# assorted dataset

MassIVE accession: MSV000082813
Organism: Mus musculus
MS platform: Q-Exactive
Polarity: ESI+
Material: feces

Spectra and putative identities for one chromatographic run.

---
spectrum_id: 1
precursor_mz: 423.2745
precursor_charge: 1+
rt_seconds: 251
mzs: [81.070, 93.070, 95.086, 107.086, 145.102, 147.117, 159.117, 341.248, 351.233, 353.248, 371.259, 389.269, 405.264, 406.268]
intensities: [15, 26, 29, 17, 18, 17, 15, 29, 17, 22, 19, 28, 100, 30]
ann: ["C6H9+", "C7H9+", "C7H11+", "C8H11+", "C11H13+", "C11H15+", "C12H15+", "C23H33O2+ (loss of CH6O4)", "C24H31O2+ (loss of H8O4)", null, null, null, "C24H37O5+ (loss of H2O)", null]
Call: Likely formula C24H38O6 ([M+H]+, ion C24H39O6+).

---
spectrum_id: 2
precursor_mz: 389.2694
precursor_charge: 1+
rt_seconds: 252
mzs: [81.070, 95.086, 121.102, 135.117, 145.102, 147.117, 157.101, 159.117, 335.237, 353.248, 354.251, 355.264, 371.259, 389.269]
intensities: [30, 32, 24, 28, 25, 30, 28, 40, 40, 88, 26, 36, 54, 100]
ann: ["C6H9+", "C7H11+", "C9H13+", "C10H15+", "C11H13+", "C11H15+", "C12H13+", "C12H15+", "C24H31O+ (loss of 3 H2O)", "C24H33O2+ (loss of 2 H2O)", null, null, "C24H35O3+ (loss of H2O)", "C24H37O4+ (precursor)"]
Call: Ion formula C24H37O4+; adduct and structure open. Likely class: Steroids and steroid derivatives.

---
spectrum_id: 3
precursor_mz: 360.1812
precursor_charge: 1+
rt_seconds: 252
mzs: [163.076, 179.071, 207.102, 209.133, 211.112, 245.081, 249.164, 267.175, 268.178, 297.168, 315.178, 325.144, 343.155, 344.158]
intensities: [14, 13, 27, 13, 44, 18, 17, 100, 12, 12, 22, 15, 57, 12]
ann: ["C10H11O2+", "C10H11O3+", "C12H15O3+", "C16H17+", "C15H15O+", "C14H13O4+", "C19H21+", "C19H23O+ (loss of CH3NO4)", null, null, null, "C20H21O4+ (loss of H2O + NH3)", "C20H23O5+ (loss of NH3)", null]
Call: Best ion formula, uncertain: C20H26NO5+.

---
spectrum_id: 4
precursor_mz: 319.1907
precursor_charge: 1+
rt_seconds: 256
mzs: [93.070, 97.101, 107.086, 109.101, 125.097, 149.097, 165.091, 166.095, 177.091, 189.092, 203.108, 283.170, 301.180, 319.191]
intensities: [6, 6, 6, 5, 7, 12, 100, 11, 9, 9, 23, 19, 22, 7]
ann: ["C7H9+", "C7H13+", "C8H11+", "C8H13+", "C8H13O+", "C10H13O+", "C10H13O2+", null, "C11H13O2+", "C12H13O2+", "C13H15O2+", "C19H23O2+ (loss of 2 H2O)", "C19H25O3+ (loss of H2O)", "C19H27O4+ (precursor)"]
Call: Ion formula C19H27O4+; adduct and structure open.

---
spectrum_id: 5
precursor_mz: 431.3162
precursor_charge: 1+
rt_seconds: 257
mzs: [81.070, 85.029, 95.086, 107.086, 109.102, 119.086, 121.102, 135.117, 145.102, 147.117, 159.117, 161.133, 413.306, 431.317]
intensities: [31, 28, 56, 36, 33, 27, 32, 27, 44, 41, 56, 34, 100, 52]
ann: ["C6H9+", "C4H5O2+", "C7H11+", "C8H11+", "C8H13+", "C9H11+", "C9H13+", "C10H15+", "C11H13+", "C11H15+", "C12H15+", "C12H17+", "C27H41O3+ (loss of H2O)", "C27H43O4+ (precursor)"]
Call: Ion formula C27H43O4+; adduct and structure open. Likely class: Steroids and steroid derivatives.

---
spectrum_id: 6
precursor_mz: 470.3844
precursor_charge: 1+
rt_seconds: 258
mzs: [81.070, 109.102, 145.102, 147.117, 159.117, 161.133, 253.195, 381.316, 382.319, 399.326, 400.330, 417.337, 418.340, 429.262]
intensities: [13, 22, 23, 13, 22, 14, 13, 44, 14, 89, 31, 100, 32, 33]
ann: ["C6H9+", "C8H13+", "C11H13+", "C11H15+", "C12H15+", "C12H17+", "C19H25+", "C27H41O+ (loss of H11NO4)", null, "C27H43O2+ (loss of H9NO3)", null, "C27H45O3+ (loss of 2 H2O + NH3)", null, null]
Call: Likely formula C27H48O5 ([M+NH4]+, ion C27H52NO5+). Likely class: Steroids and steroid derivatives.
Chance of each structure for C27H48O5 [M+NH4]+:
0.07 5beta-Bufol, CC(CCCC(C)(O)CO)C1CCC2C3C(O)CC4CC(O)CCC4(C)C3CC(O)C12C
0.05 5b-Cholestane-3a,7a,12a,23R,25-pentol, CC(CC(O)CC(C)(C)O)C1CCC2C3C(O)CC4CC(O)CCC4(C)C3CC(O)C12C
0.04 Latimerol, CC(CCCC(CO)CO)C1CCC2C3C(O)CC4CC(O)CCC4(C)C3CC(O)C12C
0.03 5b-Cholestane-3a,7a,12a,24,25-pentol, CC(CCC(O)C(C)(C)O)C1CCC2C3C(O)CC4CC(O)CCC4(C)C3CC(O)C12C
0.81 not listed

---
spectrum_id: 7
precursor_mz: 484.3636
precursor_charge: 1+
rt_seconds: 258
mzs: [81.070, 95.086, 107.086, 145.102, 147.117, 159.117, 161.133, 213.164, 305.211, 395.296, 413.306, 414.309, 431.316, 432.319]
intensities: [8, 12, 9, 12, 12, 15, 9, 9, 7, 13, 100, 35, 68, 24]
ann: ["C6H9+", "C7H11+", "C8H11+", "C11H13+", "C11H15+", "C12H15+", "C12H17+", "C16H21+", null, "C27H39O2+ (loss of H11NO4)", "C27H41O3+ (loss of H9NO3)", null, "C27H43O4+ (loss of 2 H2O + NH3)", null]
Call: Likely formula C27H46O6 ([M+NH4]+, ion C27H50NO6+). Likely class: Steroids and steroid derivatives.
Chance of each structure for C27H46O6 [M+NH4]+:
0.13 CC(CCC(O)C(C)C(=O)O)C1CCC2C3C(O)CC4CC(O)CCC4(C)C3CC(O)C12C
0.11 CC(CCCC(C)(O)C(=O)O)C1CCC2C3C(O)CC4CC(O)CCC4(C)C3CC(O)C12C
0.03 CC(CCC(O)C(C)C(=O)O)C1C(O)CC2C3C(O)CC4CC(O)CCC4(C)C3CCC21C
0.73 not listed

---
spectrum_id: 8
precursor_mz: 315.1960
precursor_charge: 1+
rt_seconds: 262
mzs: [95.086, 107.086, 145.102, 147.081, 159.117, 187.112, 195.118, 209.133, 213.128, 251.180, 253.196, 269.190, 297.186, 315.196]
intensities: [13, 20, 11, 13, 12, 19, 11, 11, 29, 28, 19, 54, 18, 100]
ann: ["C7H11+", "C8H11+", "C11H13+", "C10H11O+", "C12H15+", "C13H15O+", "C15H15+", "C16H17+", "C15H17O+", "C19H23+ (loss of CH2O2 + H2O)", "C19H25+ (loss of CH2O3)", "C19H25O+ (loss of CH2O2)", "C20H25O2+ (loss of H2O)", "C20H27O3+ (precursor)"]
Call: Level 3: related to the [M+H-H2O]+ ion of 7-hydroxy-1,4a-dimethyl-9-oxo-7-propan-2-yl-2,3,4,4b,5,6,10,10a-octahydrophenanthrene-1-carboxylic acid, CC(C)C1(O)C=C2C(=O)CC3C(C)(C(=O)O)CCCC3(C)C2CC1, with -H2 (-2.0157 Da). That gives C20H27O3+. The link is tentative.

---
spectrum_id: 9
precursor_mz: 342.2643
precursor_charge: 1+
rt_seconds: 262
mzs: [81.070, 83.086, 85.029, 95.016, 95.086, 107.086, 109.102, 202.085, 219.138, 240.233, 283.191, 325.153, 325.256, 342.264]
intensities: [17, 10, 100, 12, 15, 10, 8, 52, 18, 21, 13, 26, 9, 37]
ann: ["C6H9+", "C6H11+", "C4H5O2+", null, "C7H11+", "C8H11+", "C8H13+", null, null, "C15H30NO+", "C16H27O4+ (loss of C3H9N)", null, null, "C19H36NO4+ (precursor)"]
Call: [M+H]+ of CAR 12:1, C19H35NO4 (rule-based lipid annotation).

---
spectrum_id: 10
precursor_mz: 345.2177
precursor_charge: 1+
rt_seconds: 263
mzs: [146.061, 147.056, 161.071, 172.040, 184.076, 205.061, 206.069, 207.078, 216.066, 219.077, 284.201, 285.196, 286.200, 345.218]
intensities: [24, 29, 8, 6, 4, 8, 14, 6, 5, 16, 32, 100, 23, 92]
ann: ["C9H8NO+", "C8H7N2O+", "C9H9N2O+", "C10H6NO2+", "C12H10NO+", "C10H9N2O3+", "C10H10N2O3+•", "C10H11N2O3+", "C12H10NO3+", "C11H11N2O3+", "C19H26NO+ (loss of CH3NO2)", "C18H25N2O+ (loss of C2H4O2)", null, "C20H29N2O3+ (precursor)"]
Call: Likely formula C20H28N2O3 ([M+H]+, ion C20H29N2O3+).

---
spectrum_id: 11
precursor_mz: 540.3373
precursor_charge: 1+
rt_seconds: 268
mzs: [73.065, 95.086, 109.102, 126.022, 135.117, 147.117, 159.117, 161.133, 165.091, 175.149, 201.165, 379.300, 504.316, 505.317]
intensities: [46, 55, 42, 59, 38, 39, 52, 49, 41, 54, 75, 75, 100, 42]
ann: ["C4H9O+", "C7H11+", "C8H13+", "C2H8NO3S+", "C10H15+", "C11H15+", "C12H15+", "C12H17+", "C10H13O2+", "C13H19+", "C15H21+", "C27H39O+", "C29H46NO4S+ (loss of 2 H2O)", null]
Call: Ion formula C29H50NO6S+; adduct and structure open. This ion alone may not settle the call.

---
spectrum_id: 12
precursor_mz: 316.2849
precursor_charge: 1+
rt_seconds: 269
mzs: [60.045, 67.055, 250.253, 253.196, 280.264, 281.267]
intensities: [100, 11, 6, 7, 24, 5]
ann: ["C2H6NO+", "C5H7+", "C17H32N+ (loss of CH6O3)", null, "C18H34NO+ (loss of 2 H2O)", null]
Call: Likely formula C18H37NO3 ([M+H]+, ion C18H38NO3+).

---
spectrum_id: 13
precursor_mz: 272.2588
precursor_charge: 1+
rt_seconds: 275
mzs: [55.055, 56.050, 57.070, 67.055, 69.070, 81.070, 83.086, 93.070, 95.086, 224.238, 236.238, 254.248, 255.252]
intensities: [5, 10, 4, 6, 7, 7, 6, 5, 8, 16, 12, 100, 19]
ann: ["C4H7+", "C3H6N+", "C4H9+", "C5H7+", "C5H9+", "C6H9+", "C6H11+", "C7H9+", "C7H11+", "C15H30N+ (loss of CH4O2)", "C16H30N+ (loss of 2 H2O)", "C16H32NO+ (loss of H2O)", null]
Call: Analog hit: SPB 17:1;O2 | [M+H]+ | delta -14.0157 | -CH2. That gives C16H33NO2 ([M+H]+). Suggests one CH2 fewer (demethylated form or lower homolog). The scaffold is a hypothesis.

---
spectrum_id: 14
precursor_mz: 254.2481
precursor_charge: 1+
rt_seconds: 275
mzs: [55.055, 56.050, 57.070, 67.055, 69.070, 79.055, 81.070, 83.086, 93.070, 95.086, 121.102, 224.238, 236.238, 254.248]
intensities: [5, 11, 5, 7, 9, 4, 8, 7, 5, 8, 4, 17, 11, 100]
ann: ["C4H7+", "C3H6N+", "C4H9+", "C5H7+", "C5H9+", "C6H7+", "C6H9+", "C6H11+", "C7H9+", "C7H11+", "C9H13+", "C15H30N+ (loss of CH2O)", "C16H30N+ (loss of H2O)", "C16H32NO+ (precursor)"]
Call: Ion formula C16H32NO+; adduct and structure open.

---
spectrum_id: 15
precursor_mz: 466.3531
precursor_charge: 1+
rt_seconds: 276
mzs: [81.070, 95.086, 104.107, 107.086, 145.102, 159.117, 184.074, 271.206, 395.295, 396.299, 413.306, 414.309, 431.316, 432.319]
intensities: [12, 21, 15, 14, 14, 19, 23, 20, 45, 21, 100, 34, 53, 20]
ann: ["C6H9+", "C7H11+", null, "C8H11+", "C11H13+", "C12H15+", "C9H12O4+•", null, "C27H39O2+ (loss of H9NO3)", null, "C27H41O3+ (loss of 2 H2O + NH3)", null, "C27H43O4+ (loss of H2O + NH3)", null]
Call: Likely formula C27H44O5 ([M+NH4]+, ion C27H48NO5+). Likely class: Steroids and steroid derivatives.
Chance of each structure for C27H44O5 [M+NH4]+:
0.12 CC(=CCCC(C)C1CCC2C3C(O)CC4CC(O)CCC4(C)C3CC(O)C12C)C(=O)O
0.07 CC(CCC(O)C(C)C(=O)O)C1CCC2C3C(O)C=C4CC(O)CCC4(C)C3CCC12C
0.81 not listed

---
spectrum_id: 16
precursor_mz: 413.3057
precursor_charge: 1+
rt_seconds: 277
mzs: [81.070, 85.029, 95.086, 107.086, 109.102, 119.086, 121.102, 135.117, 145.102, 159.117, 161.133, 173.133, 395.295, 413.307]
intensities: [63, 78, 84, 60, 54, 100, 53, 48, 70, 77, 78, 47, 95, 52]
ann: ["C6H9+", "C4H5O2+", "C7H11+", "C8H11+", "C8H13+", "C9H11+", "C9H13+", "C10H15+", "C11H13+", "C12H15+", "C12H17+", "C13H17+", "C27H39O2+ (loss of H2O)", "C27H41O3+ (precursor)"]
Call: Ion formula C27H41O3+; adduct and structure open. Likely class: Steroids and steroid derivatives. May be an in-source fragment of 15.

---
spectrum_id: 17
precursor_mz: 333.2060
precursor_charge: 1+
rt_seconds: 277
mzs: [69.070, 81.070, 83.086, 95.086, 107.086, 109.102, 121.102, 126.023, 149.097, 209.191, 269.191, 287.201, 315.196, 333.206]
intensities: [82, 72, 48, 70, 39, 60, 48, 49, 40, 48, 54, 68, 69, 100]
ann: ["C5H9+", "C6H9+", "C6H11+", "C7H11+", "C8H11+", "C8H13+", "C9H13+", null, "C10H13O+", "C14H25O+", "C19H25O+ (loss of CH2O2 + H2O)", "C19H27O2+ (loss of CH2O2)", "C20H27O3+ (loss of H2O)", "C20H29O4+ (precursor)"]
Call: Ion formula C20H29O4+; adduct and structure open.

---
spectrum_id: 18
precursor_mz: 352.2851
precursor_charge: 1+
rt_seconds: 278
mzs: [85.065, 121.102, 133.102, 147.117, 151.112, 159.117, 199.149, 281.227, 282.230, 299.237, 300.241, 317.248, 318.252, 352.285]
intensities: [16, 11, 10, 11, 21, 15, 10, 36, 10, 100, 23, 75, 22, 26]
ann: ["C5H9O+", "C9H13+", "C10H13+", "C11H15+", "C10H15O+", "C12H15+", null, "C21H29+ (loss of H9NO3)", null, "C21H31O+ (loss of 2 H2O + NH3)", null, "C21H33O2+ (loss of H2O + NH3)", null, "C21H38NO3+ (precursor)"]
Call: Likely formula C21H34O3 ([M+NH4]+, ion C21H38NO3+). Likely class: Steroids and steroid derivatives.
Chance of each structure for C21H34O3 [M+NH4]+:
0.14 5alpha-pregnan-3alpha,11beta-diol-20-one, CC(=O)C1CCC2C3CCC4CC(O)CCC4(C)C3C(O)CC12C
0.10 CC(=O)C1CCC2C3CC(O)C4CC(O)CCC4(C)C3CCC12C
0.04 3alpha,12alpha-Dihydroxy-5beta-pregnan-20-one, CC(=O)C1CCC2C3CCC4CC(O)CCC4(C)C3CC(O)C12C
0.04 CC(=O)C1(O)CCC2C3CCC4CC(O)CCC4(C)C3CCC21C
0.68 not listed

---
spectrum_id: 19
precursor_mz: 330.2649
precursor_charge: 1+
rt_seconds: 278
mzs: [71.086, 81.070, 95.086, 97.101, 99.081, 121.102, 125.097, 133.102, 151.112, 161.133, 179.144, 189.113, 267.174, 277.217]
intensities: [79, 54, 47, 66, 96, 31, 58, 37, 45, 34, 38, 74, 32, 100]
ann: ["C5H11+", "C6H9+", "C7H11+", "C7H13+", "C6H11O+", "C9H13+", "C8H13O+", "C10H13+", "C10H15O+", "C12H17+", "C12H19O+", "C9H17O4+", null, "C18H29O2+ (loss of 2 H2O + NH3)"]
Call: Likely formula C18H32O4 ([M+NH4]+, ion C18H36NO4+). Likely class: Fatty Acyls.

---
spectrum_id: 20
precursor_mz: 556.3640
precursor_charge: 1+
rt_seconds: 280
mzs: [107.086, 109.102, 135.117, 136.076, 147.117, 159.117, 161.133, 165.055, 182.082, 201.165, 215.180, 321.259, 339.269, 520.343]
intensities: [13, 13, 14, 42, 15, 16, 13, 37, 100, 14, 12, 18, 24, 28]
ann: ["C8H11+", "C8H13+", "C10H15+", "C8H10NO+", "C11H15+", "C12H15+", "C12H17+", "C9H9O3+", "C9H12NO3+", "C15H21+", "C16H23+", "C24H33+", "C24H35O+", "C33H46NO4+ (loss of 2 H2O)"]
Call: Tyr-DCA, CC(CCC(=O)NC(Cc1ccc(O)cc1)C(=O)O)C1CCC2C3CCC4CC(O)CCC4(C)C3CC(O)C12C or a close isomer (C33H49NO6, [M+H]+). Likely class: Steroids and steroid derivatives.
Chance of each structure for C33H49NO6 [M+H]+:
0.43 Tyr-DCA, CC(CCC(=O)NC(Cc1ccc(O)cc1)C(=O)O)C1CCC2C3CCC4CC(O)CCC4(C)C3CC(O)C12C
0.08 Tyr-CDCA, CC(CCC(=O)NC(Cc1ccc(O)cc1)C(=O)O)C1CCC2C3C(O)CC4CC(O)CCC4(C)C3CCC12C
0.49 not listed

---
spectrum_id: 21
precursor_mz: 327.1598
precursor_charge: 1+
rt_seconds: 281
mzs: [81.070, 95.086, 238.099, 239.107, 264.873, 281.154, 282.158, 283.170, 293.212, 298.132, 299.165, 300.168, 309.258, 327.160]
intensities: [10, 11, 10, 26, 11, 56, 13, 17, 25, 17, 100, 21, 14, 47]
ann: ["C6H9+", "C7H11+", null, "C16H15O2+ (loss of C4H8O2)", null, "C19H21O2+ (loss of CH2O2)", null, "C19H23O2+ (loss of CO2)", null, null, "C19H23O3+ (loss of CO)", null, null, "C20H23O4+ (precursor)"]
Call: Ion formula C20H23O4+; adduct and structure open.
Chance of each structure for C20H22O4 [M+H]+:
0.28 triptonolide, CC(C)c1ccc2c(c1O)C(=O)CC1C3=C(CCC21C)C(=O)OC3
0.11 CC(C)c1cc2c(cc1O)C1(C)CCCC3(C)C(=O)OC(=C31)C2=O
0.07 CC(C)c1ccc2c(c1O)C(=O)CC1C3=C(CCC21C)COC3=O
0.04 Triptoquinonide, CC(C)C1=CC(=O)C2=C(CCC3C4=C(CCC23C)C(=O)OC4)C1=O
0.50 not listed

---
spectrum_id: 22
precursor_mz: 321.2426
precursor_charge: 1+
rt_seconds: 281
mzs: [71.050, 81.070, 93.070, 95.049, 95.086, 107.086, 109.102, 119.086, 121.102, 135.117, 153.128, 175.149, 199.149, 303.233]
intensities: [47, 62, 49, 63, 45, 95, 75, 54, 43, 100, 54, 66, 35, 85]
ann: ["C4H7O+", "C6H9+", "C7H9+", "C6H7O+", "C7H11+", "C8H11+", "C8H13+", "C9H11+", "C9H13+", "C10H15+", "C10H17O+", "C13H19+", null, "C20H31O2+ (loss of H2O)"]
Call: Likely formula C20H32O3 ([M+H]+, ion C20H33O3+).

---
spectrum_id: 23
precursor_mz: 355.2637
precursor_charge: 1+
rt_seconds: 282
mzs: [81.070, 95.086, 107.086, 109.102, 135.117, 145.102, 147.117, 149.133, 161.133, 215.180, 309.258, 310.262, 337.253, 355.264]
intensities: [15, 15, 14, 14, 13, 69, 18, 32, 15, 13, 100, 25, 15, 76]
ann: ["C6H9+", "C7H11+", "C8H11+", "C8H13+", "C10H15+", "C11H13+", "C11H15+", "C11H17+", "C12H17+", "C16H23+", "C23H33+ (loss of CH2O2)", null, "C24H33O+ (loss of H2O)", "C24H35O2+ (precursor)"]
Call: Ion formula C24H35O2+; adduct and structure open. Likely class: Steroids and steroid derivatives. May be an in-source fragment.

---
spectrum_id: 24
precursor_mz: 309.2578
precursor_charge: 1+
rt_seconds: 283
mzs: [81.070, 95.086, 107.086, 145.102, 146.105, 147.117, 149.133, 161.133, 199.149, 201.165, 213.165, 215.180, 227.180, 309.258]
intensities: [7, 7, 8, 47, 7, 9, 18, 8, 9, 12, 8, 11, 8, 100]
ann: ["C6H9+", "C7H11+", "C8H11+", "C11H13+", null, "C11H15+", "C11H17+", "C12H17+", "C15H19+", "C15H21+", "C16H21+ (loss of C7H12)", "C16H23+ (loss of C7H10)", "C17H23+ (loss of C6H10)", "C23H33+ (precursor)"]
Call: Ion formula C23H33+; adduct and structure open. May be an in-source fragment.

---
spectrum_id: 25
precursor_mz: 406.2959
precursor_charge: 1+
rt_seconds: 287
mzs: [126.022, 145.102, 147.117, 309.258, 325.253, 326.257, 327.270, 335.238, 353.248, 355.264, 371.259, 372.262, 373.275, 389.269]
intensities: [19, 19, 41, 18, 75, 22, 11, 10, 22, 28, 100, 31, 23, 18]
ann: [null, "C11H13+", "C11H15+", "C23H33+ (loss of CH7NO4)", "C23H33O+ (loss of CH7NO3)", null, "C23H35O+ (loss of CH5NO3)", "C24H31O+ (loss of H9NO3)", "C24H33O2+ (loss of 2 H2O + NH3)", null, "C24H35O3+ (loss of H2O + NH3)", null, null, "C24H37O4+ (loss of NH3)"]
Call: Ion formula C24H40NO4+; adduct and structure open. Likely class: Steroids and steroid derivatives.

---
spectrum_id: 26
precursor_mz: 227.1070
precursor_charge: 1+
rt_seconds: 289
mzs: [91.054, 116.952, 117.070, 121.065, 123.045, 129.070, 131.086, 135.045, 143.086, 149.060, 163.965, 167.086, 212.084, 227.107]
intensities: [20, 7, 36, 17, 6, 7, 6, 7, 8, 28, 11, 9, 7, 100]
ann: ["C7H7+", null, "C9H9+", "C8H9O+", "C7H7O2+", "C10H9+ (loss of C5H6O2)", "C10H11+ (loss of C5H4O2)", "C8H7O2+ (loss of C7H8)", "C11H11+ (loss of C4H4O2)", "C9H9O2+ (loss of C6H6)", null, "C13H11+ (loss of C2H4O2)", "C14H12O2+•", "C15H15O2+ (precursor)"]
Call: Ion formula C15H15O2+; adduct and structure open.

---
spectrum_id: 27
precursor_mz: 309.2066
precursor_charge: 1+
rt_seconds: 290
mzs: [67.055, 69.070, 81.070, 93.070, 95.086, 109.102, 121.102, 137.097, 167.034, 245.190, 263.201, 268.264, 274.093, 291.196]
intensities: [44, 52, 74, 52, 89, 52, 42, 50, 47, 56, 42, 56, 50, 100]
ann: ["C5H7+", "C5H9+", "C6H9+", "C7H9+", "C7H11+", "C8H13+", "C9H13+", "C9H13O+", "C8H7O4+", "C17H25O+ (loss of CH2O2 + H2O)", "C17H27O2+ (loss of CH2O2)", null, null, "C18H27O3+ (loss of H2O)"]
Call: Ion formula C18H29O4+; adduct and structure open.

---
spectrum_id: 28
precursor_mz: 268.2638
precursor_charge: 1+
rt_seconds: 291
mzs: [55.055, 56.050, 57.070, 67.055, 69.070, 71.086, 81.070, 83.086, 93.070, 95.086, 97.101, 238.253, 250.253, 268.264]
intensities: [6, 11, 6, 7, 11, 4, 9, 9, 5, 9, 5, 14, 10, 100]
ann: ["C4H7+", "C3H6N+", "C4H9+", "C5H7+", "C5H9+", "C5H11+", "C6H9+", "C6H11+", "C7H9+", "C7H11+", "C7H13+", "C16H32N+ (loss of CH2O)", "C17H32N+ (loss of H2O)", "C17H34NO+ (precursor)"]
Call: Ion formula C17H34NO+; adduct and structure open.

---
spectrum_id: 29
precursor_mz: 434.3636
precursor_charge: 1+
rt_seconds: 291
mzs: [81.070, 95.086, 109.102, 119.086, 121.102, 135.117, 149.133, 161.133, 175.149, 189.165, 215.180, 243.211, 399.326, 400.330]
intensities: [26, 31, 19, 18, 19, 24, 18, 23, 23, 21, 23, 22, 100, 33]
ann: ["C6H9+", "C7H11+", "C8H13+", "C9H11+", "C9H13+", "C10H15+", "C11H17+", "C12H17+", "C13H19+", "C14H21+", "C16H23+", "C18H27+", "C27H43O2+ (loss of H2O + NH3)", null]
Call: Ion formula C27H48NO3+; adduct and structure open. Likely class: Steroids and steroid derivatives.
Chance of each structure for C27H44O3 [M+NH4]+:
0.30 3-hydroxy-5-cholestenoic acid, CC(CCCC(C)C1CCC2C3CC=C4CC(O)CCC4(C)C3CCC12C)C(=O)O
0.70 not listed

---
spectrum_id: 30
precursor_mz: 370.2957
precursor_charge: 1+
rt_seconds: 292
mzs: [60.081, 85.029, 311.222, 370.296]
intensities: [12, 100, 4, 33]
ann: ["C3H10N+", "C4H5O2+", "C18H31O4+ (loss of C3H9N)", "C21H40NO4+ (precursor)"]
Call: Level 3: CAR 14:1 | C21H39NO4 | [M+H]+. The chain is known only by its carbons and double bonds.

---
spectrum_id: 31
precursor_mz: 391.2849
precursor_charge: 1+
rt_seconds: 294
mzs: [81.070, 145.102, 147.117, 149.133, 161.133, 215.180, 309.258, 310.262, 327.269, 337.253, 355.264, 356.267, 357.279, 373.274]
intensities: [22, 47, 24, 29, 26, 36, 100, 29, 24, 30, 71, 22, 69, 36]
ann: ["C6H9+", "C11H13+", "C11H15+", "C11H17+", "C12H17+", "C16H23+", "C23H33+ (loss of CH6O4)", null, "C23H35O+ (loss of CH2O2 + H2O)", "C24H33O+ (loss of 3 H2O)", "C24H35O2+ (loss of 2 H2O)", null, null, "C24H37O3+ (loss of H2O)"]
Call: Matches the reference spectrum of 12-Ketolithocholic acid. Formula C24H38O4, ion [M+H]+, structure CC(CCC(=O)O)C1CCC2C3CCC4CC(O)CCC4(C)C3CC(=O)C12C. (Lipids and lipid-like molecules / Steroids and steroid derivatives)

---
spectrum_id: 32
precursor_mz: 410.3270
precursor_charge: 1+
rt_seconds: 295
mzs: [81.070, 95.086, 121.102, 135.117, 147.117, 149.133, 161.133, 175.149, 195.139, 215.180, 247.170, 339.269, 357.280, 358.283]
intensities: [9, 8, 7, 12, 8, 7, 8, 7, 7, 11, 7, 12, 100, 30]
ann: ["C6H9+", "C7H11+", "C9H13+", "C10H15+", "C11H15+", "C11H17+", "C12H17+", "C13H19+", "C12H19O2+", "C16H23+", null, "C24H35O+ (loss of H9NO3)", "C24H37O2+ (loss of 2 H2O + NH3)", null]
Call: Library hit: Deoxycholic acid; C24H40O4; [M+NH4]+; CC(CCC(=O)O)C1CCC2C3CCC4CC(O)CCC4(C)C3CC(O)C12C. Could also be ChenoDeoxyCholic acid (CC(CCC(=O)O)C1CCC2C3C(O)CC4CC(O)CCC4(C)C3CCC12C). Compound class: Lipids and lipid-like molecules / Steroids and steroid derivatives.

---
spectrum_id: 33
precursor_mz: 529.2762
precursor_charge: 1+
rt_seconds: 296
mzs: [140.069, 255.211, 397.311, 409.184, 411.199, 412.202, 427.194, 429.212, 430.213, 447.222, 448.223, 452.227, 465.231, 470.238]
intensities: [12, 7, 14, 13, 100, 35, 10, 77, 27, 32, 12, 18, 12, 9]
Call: Unassigned.
